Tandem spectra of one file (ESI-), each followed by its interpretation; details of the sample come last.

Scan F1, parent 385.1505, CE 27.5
tall (33-100%): 59.014 [C2H3O2-]
short (0-8%): 71.014	89.024	101.025	113.024
Interpretation: The ion is C18H25O9-. (p = 0.98).

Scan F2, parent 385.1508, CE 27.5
tall (33-100%): 59.014 [C2H3O2-]	223.134 [C13H19O3-]
short (0-8%): 57.034	71.014 [C3H3O2-]	73.029 [C3H5O2-]	83.014	85.030 [C4H5O2-]	101.024 [C4H5O3-]	113.024	179.107 [C11H15O2-]	181.050	223.099	224.137	367.141
Interpretation: The ion is C18H25O9-. (p = 0.98).

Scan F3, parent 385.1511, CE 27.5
tall (33-100%): 223.098 [C12H15O4-]
medium (8-33%): 123.082 [C8H11O-]	161.097 [C11H13O-]	179.108 [C11H15O2-]	205.087 [C12H13O3-]	385.151 [precursor]
short (0-8%): 59.014	137.097 [C9H13O-]	151.040 [C8H7O3-]	163.076	190.027	205.051 [C11H9O4-]	223.062	224.101
Interpretation: Likely formula C18H26O9 ([M-H]-, ion C18H25O9-). Likely class: Organooxygen compounds. (p = 0.94).

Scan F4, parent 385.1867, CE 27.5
tall (33-100%): 59.014 [C2H3O2-]	223.134 [C13H19O3-]	385.187 [precursor]
medium (8-33%): 71.014 [C3H3O2-]
short (0-8%): 55.019 [C3H3O-]	73.029 [C3H5O2-]	83.014 [C4H3O2-]	85.029 [C4H5O2-]	89.024 [C3H5O3-]	97.066	101.024 [C4H5O3-]	111.009 [C5H3O3-]	113.024 [C5H5O3-]	123.082	137.024	179.108 [C11H15O2-]	181.051	224.137
Interpretation: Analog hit: 2-[4-(3-hydroxybutyl)phenoxy]-6-(hydroxymethyl)oxane-3,4,5-triol | CC(O)CCc1ccc(OC2OC(CO)C(O)C(O)C2O)cc1 | [M-H]- | delta +58.0419 | +C3H6O. 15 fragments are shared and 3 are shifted. That gives C19H30O8 ([M-H]-). The link is tentative. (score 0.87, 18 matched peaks).

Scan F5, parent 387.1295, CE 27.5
tall (33-100%): 163.076 [C10H11O2-]	225.077 [C11H13O5-]
medium (8-33%): 124.017 [C6H4O3-•]	181.087 [C10H13O3-]	207.066 [C11H11O4-]	387.129 [precursor]
short (0-8%): 121.030	122.037	135.082 [C9H11O-]	137.061	138.032	139.076	153.092	164.080	179.071 [C10H11O3-]	224.068	226.080
Interpretation: Likely formula C17H24O10 ([M-H]-, ion C17H23O10-). (p = 1.00).

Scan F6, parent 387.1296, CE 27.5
tall (33-100%): 151.040 [C8H7O3-]	166.063 [C9H10O3-•]	225.077 [C11H13O5-]
medium (8-33%): 181.087 [C10H13O3-]	210.053 [C10H10O5-•]
short (0-8%): 59.014 [C2H3O2-]	71.014 [C3H3O2-]	89.025	101.024	113.025	125.025	137.025	177.019	192.043	207.066 [C11H11O4-]	225.113	226.080	387.128 [precursor]
Interpretation: Likely formula C17H24O10 ([M-H]-, ion C17H23O10-). Likely class: Organooxygen compounds. (p = 0.98).

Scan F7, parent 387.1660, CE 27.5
tall (33-100%): 115.004 [C4H3O4-]	175.025 [C6H7O6-]
medium (8-33%): 59.014 [C2H3O2-]	71.014 [C3H3O2-]	87.009 [C3H3O3-]	157.014 [C6H5O5-]	289.072 [C15H13O6- loss of C3H14O3]	307.155 [C17H23O5- loss of CH4O4]
short (0-8%): 109.029 [C6H5O2-]	123.045 [C7H7O2-]	125.025 [C6H5O3-]	139.004	146.061	241.145 [C13H21O4-]	245.082	269.138	287.151 [C14H23O6-]	327.145 [C16H23O7- loss of C2H4O2]
Interpretation: Likely formula C18H28O9 ([M-H]-, ion C18H27O9-). (p = 0.95).

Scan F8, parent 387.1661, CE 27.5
tall (33-100%): 225.113 [C12H17O4-]
medium (8-33%): 59.014 [C2H3O2-]	163.113 [C11H15O-]	181.123 [C11H17O2-]
short (0-8%): 71.014 [C3H3O2-]	73.029	85.030	89.024 [C3H5O3-]	95.050	101.024 [C4H5O3-]	113.024 [C5H5O3-]	225.056	226.116	249.112	267.124
Interpretation: Likely formula C18H28O9 ([M-H]-, ion C18H27O9-). (p = 0.75).

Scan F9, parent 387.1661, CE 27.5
tall (33-100%): 59.014 [C2H3O2-]	163.113 [C11H15O-]	387.166 [precursor]
medium (8-33%): 71.014 [C3H3O2-]	89.024 [C3H5O3-]	101.024 [C4H5O3-]
short (0-8%): 85.030 [C4H5O2-]	95.014	113.024 [C5H5O3-]	119.035 [C4H7O4-]	123.045 [C7H7O2-]	125.024	137.025	164.117	225.076 [C11H13O5-]
Interpretation: Likely formula C18H28O9 ([M-H]-, ion C18H27O9-). Likely class: Fatty Acyls. (p = 0.98).
Chance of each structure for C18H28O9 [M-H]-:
  12:4+3O fatty acyl hexoside, O=C(O)CC1CCC(=O)C1CC=CCCOC1OC(CO)C(O)C(O)C1O: 30%
  CC=CC(CC1C(=O)CCC1CC(=O)O)OC1OC(CO)C(O)C(O)C1O: 7%
  beta-Glucopyranosyl-11-hydroxyjasmonic acid, CC(C=CCC1C(=O)CCC1CC(=O)O)OC1OC(CO)C(O)C(O)C1O: 5%
  O=C(O)CC1CCC(=O)C1CC=CCCOC1C(CO)OC(O)C(O)C1O: 4%
  CCC=CCC1C(=O)CC(OC2OC(CO)C(O)C(O)C2O)C1CC(=O)O: 4%
  other: 50%

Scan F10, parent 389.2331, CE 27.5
tall (33-100%): 304.204 [C19H28O3-•]	305.211	389.233 [precursor]
medium (8-33%): 137.024 [C7H5O3-]
short (0-8%): 59.014	65.003	109.029 [C6H5O2-]	124.017	138.032	139.040	151.040 [C8H7O3-]	165.019 [C8H5O4-]	306.215	346.214	347.221
Interpretation: The ion is C23H33O5-. (p = 0.99).

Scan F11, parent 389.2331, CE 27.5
tall (33-100%): 123.045 [C7H7O2-]	347.222 [C21H31O4- loss of C2H2O]	389.232 [precursor]
medium (8-33%): 81.035 [C5H5O-]
short (0-8%): 124.048	348.227
Interpretation: The ion is C23H33O5-. (p = 0.98).

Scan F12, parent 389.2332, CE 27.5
tall (33-100%): 301.217 [C20H29O2- loss of C3H4O3]	329.212 [C21H29O3- loss of C2H4O2]	347.222 [C21H31O4- loss of C2H2O]	389.233 [precursor]
medium (8-33%): 93.035 [C6H5O-]	95.050 [C6H7O-]	139.040 [C7H7O3-]	148.017	287.202 [C19H27O2-]	330.215
short (0-8%): 97.030 [C5H5O2-]	119.014	121.030 [C7H5O2-]	148.053	259.207 [C18H27O-]	285.223 [C20H29O-]	302.220	319.227
Interpretation: The ion is C23H33O5-. (p = 1.00).

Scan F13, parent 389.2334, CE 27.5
tall (33-100%): 389.233 [precursor]
medium (8-33%): 97.029 [C5H5O2-]	109.029 [C6H5O2-]	137.024 [C7H5O3-]	139.040 [C7H7O3-]	347.222 [C21H31O4- loss of C2H2O]
short (0-8%): 59.014 [C2H3O2-]	93.035 [C6H5O-]	95.014 [C5H3O2-]	95.050 [C6H7O-]	111.045 [C6H7O2-]	121.030 [C7H5O2-]	123.009	123.045 [C7H7O2-]	137.061 [C8H9O2-]	319.227 [C20H31O3- loss of C3H2O2]	329.212 [C21H29O3- loss of C2H4O2]	347.260
Interpretation: The ion is C23H33O5-. (p = 1.00).

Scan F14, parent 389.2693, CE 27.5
tall (33-100%): 371.258 [C24H35O3- loss of H2O]	389.270 [precursor]
medium (8-33%): 327.269 [C23H35O- loss of CH2O3]	345.280 [C23H37O2- loss of CO2]	347.222 [C21H31O4- loss of C3H6]
short (0-8%): 55.019 [C3H3O-]	69.949	123.009	125.874	137.061 [C8H9O2-]	315.233 [C21H31O2- loss of C3H6O2]	317.249 [C21H33O2- loss of C3H4O2]	329.212 [C21H29O3- loss of C3H8O]	329.249 [C22H33O2- loss of C2H4O2]	343.264 [C23H35O2- loss of CH2O2]	347.260 [C22H35O3- loss of C2H2O]	353.045	372.262
Interpretation: The ion is C24H37O4-. (p = 1.00).

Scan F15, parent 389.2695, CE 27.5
tall (33-100%): 303.233 [C20H31O2- loss of C4H6O2]	331.228 [C21H31O3- loss of C3H6O]	389.269 [precursor]
medium (8-33%): 108.022	332.232	346.251 [C22H34O3-•]
short (0-8%): 109.030	121.030	137.025	150.032	304.236	316.241	347.256	359.259 [C23H35O3- loss of CH2O]
Interpretation: The ion is C24H37O4-. Likely class: Phenol esters. (p = 1.00).

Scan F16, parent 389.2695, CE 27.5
tall (33-100%): 59.014 [C2H3O2-]	137.061 [C8H9O2-]	179.071 [C10H11O3-]	389.270 [precursor]
medium (8-33%): 81.034 [C5H5O-]	347.259 [C22H35O3- loss of C2H2O]
short (0-8%): 123.009	136.053	138.064	307.191 [C18H27O4- loss of C6H10]
Interpretation: The ion is C24H37O4-. (p = 1.00).

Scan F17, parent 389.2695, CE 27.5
tall (33-100%): 249.149 [C15H21O3-]	289.181 [C18H25O3-]	371.259 [C24H35O3- loss of H2O]	389.271 [precursor]
medium (8-33%): 55.019 [C3H3O-]	139.113 [C9H15O-]	149.061 [C9H9O2-]	247.170 [C16H23O2-]	259.170 [C17H23O2-]	263.165 [C16H23O3-]	275.165 [C17H23O3-]	277.182	372.263
short (0-8%): 95.050 [C6H7O-]	136.053	261.187 [C17H25O2-]	279.161 [C16H23O4-]	353.249 [C24H33O2- loss of 2 H2O]
Interpretation: The ion is C24H37O4-. (p = 1.00).

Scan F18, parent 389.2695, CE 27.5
tall (33-100%): 289.181 [C18H25O3-]	389.270 [precursor]
medium (8-33%): 55.019 [C3H3O-]	247.170 [C16H23O2-]	259.170 [C17H23O2-]	261.186 [C17H25O2-]	275.165 [C17H23O3-]	371.259 [C24H35O3- loss of H2O]
short (0-8%): 95.050 [C6H7O-]	113.097 [C7H13O-]	129.092 [C7H13O2-]	136.053 [C8H8O2-•]	137.061 [C8H9O2-]	149.061 [C9H9O2-]	249.149 [C15H21O3-]	271.169	277.182 [C17H25O3-]	290.184
Interpretation: The ion is C24H37O4-. (p = 1.00).

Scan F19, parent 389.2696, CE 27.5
tall (33-100%): 59.014 [C2H3O2-]	137.061 [C8H9O2-]	179.071 [C10H11O3-]	389.270 [precursor]
medium (8-33%): 81.035 [C5H5O-]	347.259 [C22H35O3- loss of C2H2O]
short (0-8%): 136.053	138.064	180.075	307.192
Interpretation: The ion is C24H37O4-. (p = 1.00).

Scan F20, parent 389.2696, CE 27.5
tall (33-100%): 122.037 [C7H6O2-•]	137.061 [C8H9O2-]	389.270 [precursor]
medium (8-33%): 305.176 [C18H25O4- loss of C6H12]
short (0-8%): 123.009	123.045	125.873	138.064	353.045	361.239	371.259 [C24H35O3- loss of H2O]
Interpretation: The ion is C24H37O4-. (p = 0.99).

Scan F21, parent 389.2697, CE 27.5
tall (33-100%): 347.258 [C22H35O3- loss of C2H2O]
medium (8-33%): 138.032 [C7H6O3-•]	348.262
short (0-8%): 123.046 [C7H7O2-]	148.053	151.040 [C8H7O3-]	152.048	332.235	345.281	346.250	389.268 [precursor]
Interpretation: The ion is C24H37O4-. (p = 1.00).

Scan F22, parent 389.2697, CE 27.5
tall (33-100%): 389.269 [precursor]
short (0-8%): 109.030 [C6H5O2-]	110.037 [C6H6O2-•]	125.024 [C6H5O3-]	137.024 [C7H5O3-]	138.032 [C7H6O3-•]	166.027 [C8H6O4-•]	179.035 [C9H7O4-]	180.043 [C9H8O4-•]	182.031	190.920	193.050 [C10H9O4-]	198.017	223.038	249.113 [C14H17O4-]	263.127	361.274 [C23H37O3- loss of CO]	364.948
Interpretation: The ion is C24H37O4-. Likely class: Organooxygen compounds. (p = 1.00).

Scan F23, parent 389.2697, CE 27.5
tall (33-100%): 347.259 [C22H35O3- loss of C2H2O]	389.270 [precursor]
medium (8-33%): 329.250 [C22H33O2- loss of C2H4O2]	348.262
short (0-8%): 55.019	59.014	61.988	93.035	95.050	123.009	137.061 [C8H9O2-]	248.882	249.151	263.166 [C16H23O3-]	301.218 [C20H29O2- loss of C4H8O2]	329.212 [C21H29O3- loss of C3H8O]	345.244	353.046
Interpretation: The ion is C24H37O4-. (p = 0.99).

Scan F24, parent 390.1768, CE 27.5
tall (33-100%): 195.175 [C13H23O-]	227.201 [C14H27O2-]	327.181
medium (8-33%): 59.014 [C2H3O2-]	61.988	251.166 [C15H23O3-]	267.159 [C15H23O4-]
short (0-8%): 64.014	72.993 [C2HO3-]	80.027	110.926	162.839	177.143	193.159	196.178	240.913	328.184	332.196
Interpretation: Precursor ion composition C17H28NO9-; no structure assigned.

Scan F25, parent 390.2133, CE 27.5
tall (33-100%): 61.988
short (0-8%): 59.014 [C2H3O2-]
Interpretation: The ion is C18H32NO8-. (p = 0.92).

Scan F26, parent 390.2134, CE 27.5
tall (33-100%): 61.988
short (0-8%): 59.014 [C2H3O2-]
Interpretation: The ion is C18H32NO8-. (p = 0.98).

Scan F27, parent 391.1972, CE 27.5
tall (33-100%): 59.014 [C2H3O2-]
Interpretation: Likely formula C18H32O9 ([M-H]-, ion C18H31O9-). (p = 0.90).

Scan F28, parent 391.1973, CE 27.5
tall (33-100%): 59.014 [C2H3O2-]
medium (8-33%): 71.014 [C3H3O2-]	101.024 [C4H5O3-]	331.176 [C16H27O7- loss of C2H4O2]
short (0-8%): 73.030	85.029 [C4H5O2-]	89.024 [C3H5O3-]	113.025 [C5H5O3-]	155.108	161.046 [C6H9O5-]	199.097	391.195 [precursor]
Interpretation: The ion is C18H31O9-. Likely class: Fatty Acyls. (p = 1.00).

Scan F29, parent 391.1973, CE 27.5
tall (33-100%): 59.014 [C2H3O2-]
medium (8-33%): 71.014 [C3H3O2-]	89.024 [C3H5O3-]
short (0-8%): 101.024 [C4H5O3-]	113.024	119.035 [C4H7O4-]	179.056
Interpretation: The ion is C18H31O9-. Likely class: Fatty Acyls. (p = 1.00).

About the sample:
Species named by the depositors: Ardisia japonica
Instrument: Q Exactive
Data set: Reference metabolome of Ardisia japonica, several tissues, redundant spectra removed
